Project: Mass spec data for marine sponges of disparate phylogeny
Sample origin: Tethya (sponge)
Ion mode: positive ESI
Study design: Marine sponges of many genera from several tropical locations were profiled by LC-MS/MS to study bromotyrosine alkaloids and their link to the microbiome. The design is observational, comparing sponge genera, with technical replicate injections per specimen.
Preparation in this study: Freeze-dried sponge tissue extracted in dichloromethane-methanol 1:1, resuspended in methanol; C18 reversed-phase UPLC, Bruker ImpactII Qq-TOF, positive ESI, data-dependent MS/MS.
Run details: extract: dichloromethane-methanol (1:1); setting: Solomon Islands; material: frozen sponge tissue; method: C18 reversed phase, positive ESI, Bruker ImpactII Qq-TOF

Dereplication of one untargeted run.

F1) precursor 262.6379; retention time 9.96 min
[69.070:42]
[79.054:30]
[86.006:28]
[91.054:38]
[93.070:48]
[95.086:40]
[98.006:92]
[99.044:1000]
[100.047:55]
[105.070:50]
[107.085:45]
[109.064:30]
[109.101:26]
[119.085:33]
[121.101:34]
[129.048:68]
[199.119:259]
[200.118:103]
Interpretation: No annotation.

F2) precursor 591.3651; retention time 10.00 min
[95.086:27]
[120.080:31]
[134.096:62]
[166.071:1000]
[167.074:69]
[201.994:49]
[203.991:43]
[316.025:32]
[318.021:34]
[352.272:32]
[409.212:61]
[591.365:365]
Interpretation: Unassigned.

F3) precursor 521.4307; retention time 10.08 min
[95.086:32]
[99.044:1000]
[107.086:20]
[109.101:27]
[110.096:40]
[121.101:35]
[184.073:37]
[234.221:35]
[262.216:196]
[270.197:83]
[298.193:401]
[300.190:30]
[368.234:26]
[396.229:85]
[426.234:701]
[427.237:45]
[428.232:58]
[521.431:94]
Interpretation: No annotation.

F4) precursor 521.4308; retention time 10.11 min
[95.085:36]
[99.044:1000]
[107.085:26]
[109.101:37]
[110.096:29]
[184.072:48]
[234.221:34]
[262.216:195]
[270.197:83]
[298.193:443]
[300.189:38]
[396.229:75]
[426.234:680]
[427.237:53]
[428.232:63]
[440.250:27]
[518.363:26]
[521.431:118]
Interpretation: No confident match or formula.

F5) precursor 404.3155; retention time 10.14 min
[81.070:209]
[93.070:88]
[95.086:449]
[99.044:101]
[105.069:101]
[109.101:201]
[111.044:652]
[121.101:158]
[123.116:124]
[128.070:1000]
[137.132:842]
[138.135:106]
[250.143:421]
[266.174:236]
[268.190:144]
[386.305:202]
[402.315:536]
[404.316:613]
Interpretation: Composition C25H42NO3+; not identified further.
Assigned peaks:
  m/z 81.070 C6H9+
  m/z 93.070 C7H9+
  m/z 95.086 C7H11+
  m/z 99.044 C5H7O2+
  m/z 105.069 C8H9+
  m/z 109.101 C8H13+
  m/z 111.044 C6H7O2+
  m/z 128.070 C6H10NO2+
  m/z 250.143 C14H20NO3+
  m/z 266.174 C15H24NO3+
  m/z 268.190 C15H26NO3+
  m/z 386.305 C25H40NO2+
  m/z 404.316 precursor

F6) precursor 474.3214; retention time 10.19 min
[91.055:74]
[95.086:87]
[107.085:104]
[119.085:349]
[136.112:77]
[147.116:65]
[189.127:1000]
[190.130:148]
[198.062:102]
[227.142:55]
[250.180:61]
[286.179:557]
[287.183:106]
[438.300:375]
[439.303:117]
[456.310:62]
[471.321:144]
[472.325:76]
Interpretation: Composition C28H44NO5+; not identified further.
Assigned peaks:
  m/z 91.055 C7H7+
  m/z 95.086 C7H11+
  m/z 107.085 C8H11+
  m/z 119.085 C9H11+
  m/z 136.112 C9H14N+
  m/z 147.116 C11H15+
  m/z 189.127 C13H17O+
  m/z 227.142 C16H19O+
  m/z 250.180 C15H24NO2+
  m/z 286.179 C18H24NO2+
  m/z 438.300 C28H40NO3+
  m/z 456.310 C28H42NO4+

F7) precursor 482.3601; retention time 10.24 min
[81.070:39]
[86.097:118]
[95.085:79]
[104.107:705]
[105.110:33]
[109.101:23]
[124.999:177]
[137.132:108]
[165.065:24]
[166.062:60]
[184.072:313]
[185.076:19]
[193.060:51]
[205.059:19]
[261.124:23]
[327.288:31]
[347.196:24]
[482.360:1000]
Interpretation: [M+H]+ of C24H52NO6P. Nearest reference: LPC O-16:0; the fit is partial. (ether lysophosphatidylcholine).
Assigned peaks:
  m/z 86.097 C5H12N+
  m/z 104.107 C5H14NO+
  m/z 124.999 C2H6O4P+
  m/z 166.062 C5H13NO3P+
  m/z 184.072 C5H15NO4P+
  m/z 482.360 precursor

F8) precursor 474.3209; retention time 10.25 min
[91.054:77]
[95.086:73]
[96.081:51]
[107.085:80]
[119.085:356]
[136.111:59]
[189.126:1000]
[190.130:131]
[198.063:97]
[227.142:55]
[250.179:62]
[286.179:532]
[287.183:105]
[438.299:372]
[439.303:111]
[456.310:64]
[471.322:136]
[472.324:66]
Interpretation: Composition C28H44NO5+; not identified further.
Assigned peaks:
  m/z 91.054 C7H7+
  m/z 95.086 C7H11+
  m/z 96.081 C6H10N+
  m/z 107.085 C8H11+
  m/z 119.085 C9H11+
  m/z 136.111 C9H14N+
  m/z 189.126 C13H17O+
  m/z 227.142 C16H19O+
  m/z 250.179 C15H24NO2+
  m/z 286.179 C18H24NO2+
  m/z 438.299 C28H40NO3+
  m/z 456.310 C28H42NO4+

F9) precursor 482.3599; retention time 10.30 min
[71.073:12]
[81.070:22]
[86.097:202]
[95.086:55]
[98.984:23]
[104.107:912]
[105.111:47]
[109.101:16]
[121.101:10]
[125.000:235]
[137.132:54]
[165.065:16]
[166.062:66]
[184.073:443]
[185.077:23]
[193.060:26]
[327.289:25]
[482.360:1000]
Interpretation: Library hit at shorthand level: LPC O-16:0 | C24H52NO6P | [M+H]+. Branching and the place of the chain on the backbone are not determined. Belongs to ether lysophosphatidylcholine.
Assigned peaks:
  m/z 86.097 C5H12N+
  m/z 98.984 H4O4P+
  m/z 104.107 C5H14NO+
  m/z 125.000 C2H6O4P+
  m/z 166.062 C5H13NO3P+
  m/z 184.073 C5H15NO4P+
  m/z 482.360 precursor

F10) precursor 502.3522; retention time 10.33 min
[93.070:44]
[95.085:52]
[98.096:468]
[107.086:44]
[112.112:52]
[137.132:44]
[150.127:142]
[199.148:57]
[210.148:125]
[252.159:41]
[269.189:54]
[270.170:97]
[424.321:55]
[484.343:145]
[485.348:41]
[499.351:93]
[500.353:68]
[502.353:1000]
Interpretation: Composition C30H48NO5+; not identified further.
Assigned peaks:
  m/z 93.070 C7H9+
  m/z 95.085 C7H11+
  m/z 98.096 C6H12N+
  m/z 107.086 C8H11+
  m/z 112.112 C7H14N+
  m/z 150.127 C10H16N+
  m/z 199.148 C15H19+
  m/z 210.148 C12H20NO2+
  m/z 252.159 C14H22NO3+
  m/z 269.189 C19H25O+
  m/z 270.170 C14H24NO4+
  m/z 424.321 C28H42NO2+
  m/z 484.343 C30H46NO4+
  m/z 502.353 precursor

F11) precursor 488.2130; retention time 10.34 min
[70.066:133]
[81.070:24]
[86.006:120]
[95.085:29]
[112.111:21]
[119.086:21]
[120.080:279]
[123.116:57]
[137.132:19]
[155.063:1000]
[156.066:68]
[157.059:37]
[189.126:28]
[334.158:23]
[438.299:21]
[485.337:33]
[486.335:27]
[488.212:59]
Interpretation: C26H35ClN3O2S+; most likely C26H34ClN3O2S as [M+H]+. No structure assigned.
Assigned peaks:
  m/z 70.066 C4H8N+
  m/z 86.006 C3H4NS+
  m/z 120.080 C8H10N+
  m/z 488.212 precursor

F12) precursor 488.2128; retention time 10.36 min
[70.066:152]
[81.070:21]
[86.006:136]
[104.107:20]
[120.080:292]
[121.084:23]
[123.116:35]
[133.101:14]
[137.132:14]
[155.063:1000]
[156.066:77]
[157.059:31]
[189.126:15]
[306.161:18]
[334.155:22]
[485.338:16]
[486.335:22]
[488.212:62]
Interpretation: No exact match. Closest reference: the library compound, C#CCCCC(=CCl)CCC(C)C(=O)N=C(C(=O)N1CCCC1c1nccs1)C(C)C ([M+H]+ 462.1977), shifted by +26.0157 (+C2H2). (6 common, 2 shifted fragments) Formula C26H34ClN3O2S, [M+H]+. Treat the relationship as a lead only.
Assigned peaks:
  m/z 70.066 C4H8N+
  m/z 86.006 C3H4NS+
  m/z 488.212 precursor

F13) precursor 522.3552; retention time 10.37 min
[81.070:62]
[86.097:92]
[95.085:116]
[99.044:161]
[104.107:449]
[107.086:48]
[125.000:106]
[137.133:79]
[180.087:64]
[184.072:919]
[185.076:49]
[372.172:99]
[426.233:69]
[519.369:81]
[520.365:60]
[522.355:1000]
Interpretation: Lipid: LPC 18:1 (C26H52NO7P, [M+H]+). Double-bond position and branching are not determined.
Assigned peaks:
  m/z 81.070 C6H9+
  m/z 86.097 C5H12N+
  m/z 95.085 C7H11+
  m/z 99.044 C5H7O2+
  m/z 104.107 C5H14NO+
  m/z 107.086 C8H11+
  m/z 125.000 C2H6O4P+
  m/z 184.072 C5H15NO4P+
  m/z 522.355 precursor

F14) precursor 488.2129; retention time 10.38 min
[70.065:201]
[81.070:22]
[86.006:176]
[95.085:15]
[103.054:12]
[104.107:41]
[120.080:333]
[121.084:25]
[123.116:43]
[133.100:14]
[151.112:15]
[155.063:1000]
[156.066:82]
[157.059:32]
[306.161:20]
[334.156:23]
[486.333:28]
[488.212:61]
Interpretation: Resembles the [M+H]+ spectrum of a known compound (C#CCCCC(=CCl)CCC(C)C(=O)N=C(C(=O)N1CCCC1c1nccs1)C(C)C, m/z 462.1977); the precursor differs by +C2H2. 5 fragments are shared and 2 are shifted. Likely C26H34ClN3O2S, observed as [M+H]+. The formula is firmer than the structure.
Assigned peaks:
  m/z 70.065 C4H8N+
  m/z 86.006 C3H4NS+
  m/z 488.212 precursor

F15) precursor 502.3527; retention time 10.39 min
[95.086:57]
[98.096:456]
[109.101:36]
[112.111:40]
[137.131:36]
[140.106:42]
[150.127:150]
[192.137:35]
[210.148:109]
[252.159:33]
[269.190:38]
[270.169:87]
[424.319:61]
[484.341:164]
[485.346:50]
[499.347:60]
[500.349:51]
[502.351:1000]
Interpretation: Composition C30H48NO5+; not identified further.
Assigned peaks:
  m/z 95.086 C7H11+
  m/z 98.096 C6H12N+
  m/z 109.101 C8H13+
  m/z 112.111 C7H14N+
  m/z 140.106 C8H14NO+
  m/z 150.127 C10H16N+
  m/z 192.137 C12H18NO+
  m/z 210.148 C12H20NO2+
  m/z 252.159 C14H22NO3+
  m/z 269.190 C19H25O+
  m/z 270.169 C14H24NO4+
  m/z 424.319 C28H42NO2+
  m/z 484.341 C30H46NO4+

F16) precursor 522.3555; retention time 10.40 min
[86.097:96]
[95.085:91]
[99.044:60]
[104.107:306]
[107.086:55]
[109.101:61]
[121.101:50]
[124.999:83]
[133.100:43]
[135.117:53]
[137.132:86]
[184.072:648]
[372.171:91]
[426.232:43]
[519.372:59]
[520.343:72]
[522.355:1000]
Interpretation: LPC 18:1, C26H52NO7P, [M+H]+; lysophosphatidylcholine by its class-specific fragments.
Assigned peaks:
  m/z 86.097 C5H12N+
  m/z 95.085 C7H11+
  m/z 99.044 C5H7O2+
  m/z 104.107 C5H14NO+
  m/z 107.086 C8H11+
  m/z 109.101 C8H13+
  m/z 124.999 C2H6O4P+
  m/z 133.100 C10H13+
  m/z 184.072 C5H15NO4P+
  m/z 522.355 precursor

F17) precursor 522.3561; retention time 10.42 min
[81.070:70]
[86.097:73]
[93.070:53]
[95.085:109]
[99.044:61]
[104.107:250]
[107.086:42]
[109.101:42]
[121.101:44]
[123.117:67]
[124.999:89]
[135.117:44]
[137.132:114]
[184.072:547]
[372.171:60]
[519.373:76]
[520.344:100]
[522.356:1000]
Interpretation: Fragments are those of a lysophosphatidylcholine. Mass fits LPC 18:1, C26H52NO7P, as [M+H]+.
Assigned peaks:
  m/z 81.070 C6H9+
  m/z 86.097 C5H12N+
  m/z 93.070 C7H9+
  m/z 95.085 C7H11+
  m/z 99.044 C5H7O2+
  m/z 104.107 C5H14NO+
  m/z 107.086 C8H11+
  m/z 109.101 C8H13+
  m/z 124.999 C2H6O4P+
  m/z 184.072 C5H15NO4P+
  m/z 522.356 precursor

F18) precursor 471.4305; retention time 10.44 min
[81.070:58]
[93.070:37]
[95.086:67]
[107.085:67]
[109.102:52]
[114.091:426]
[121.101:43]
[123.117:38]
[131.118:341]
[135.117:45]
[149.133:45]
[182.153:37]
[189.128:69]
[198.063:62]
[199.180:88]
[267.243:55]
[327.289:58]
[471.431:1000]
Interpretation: C31H55N2O+; most likely C31H54N2O as [M+H]+. No structure assigned. Likely class: Prenol lipids.
Assigned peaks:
  m/z 81.070 C6H9+
  m/z 93.070 C7H9+
  m/z 95.086 C7H11+
  m/z 107.085 C8H11+
  m/z 109.102 C8H13+
  m/z 114.091 C6H12NO+
  m/z 131.118 C6H15N2O+
  m/z 149.133 C11H17+
  m/z 182.153 C11H20NO+
  m/z 189.128 C13H17O+
  m/z 199.180 C11H23N2O+
  m/z 267.243 C16H31N2O+
  m/z 471.431 precursor
Possible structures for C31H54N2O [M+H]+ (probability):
  CC(=O)NCCCCN(CC=C(C)C)CC=C(C)CCC=C(C)CCC=C(C)CCC=C(C)C (in silico), p=0.10
  other, p=0.90

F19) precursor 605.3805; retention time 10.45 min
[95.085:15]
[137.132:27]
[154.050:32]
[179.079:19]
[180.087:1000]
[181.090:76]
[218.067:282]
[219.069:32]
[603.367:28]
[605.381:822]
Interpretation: Unassigned.

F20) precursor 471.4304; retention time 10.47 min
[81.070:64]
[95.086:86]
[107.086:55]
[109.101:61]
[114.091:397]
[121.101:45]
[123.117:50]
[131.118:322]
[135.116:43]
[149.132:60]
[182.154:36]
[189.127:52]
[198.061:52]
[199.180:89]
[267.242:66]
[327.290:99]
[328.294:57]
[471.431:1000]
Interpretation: C31H55N2O+; most likely C31H54N2O as [M+H]+. No structure assigned. Likely class: Prenol lipids.
Assigned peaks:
  m/z 81.070 C6H9+
  m/z 95.086 C7H11+
  m/z 107.086 C8H11+
  m/z 109.101 C8H13+
  m/z 114.091 C6H12NO+
  m/z 131.118 C6H15N2O+
  m/z 149.132 C11H17+
  m/z 182.154 C11H20NO+
  m/z 189.127 C13H17O+
  m/z 199.180 C11H23N2O+
  m/z 267.242 C16H31N2O+
  m/z 471.431 precursor
Possible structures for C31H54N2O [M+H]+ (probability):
  CC(=O)NCCCCN(CC=C(C)C)CC=C(C)CCC=C(C)CCC=C(C)CCC=C(C)C (in silico), p=0.10
  other, p=0.90
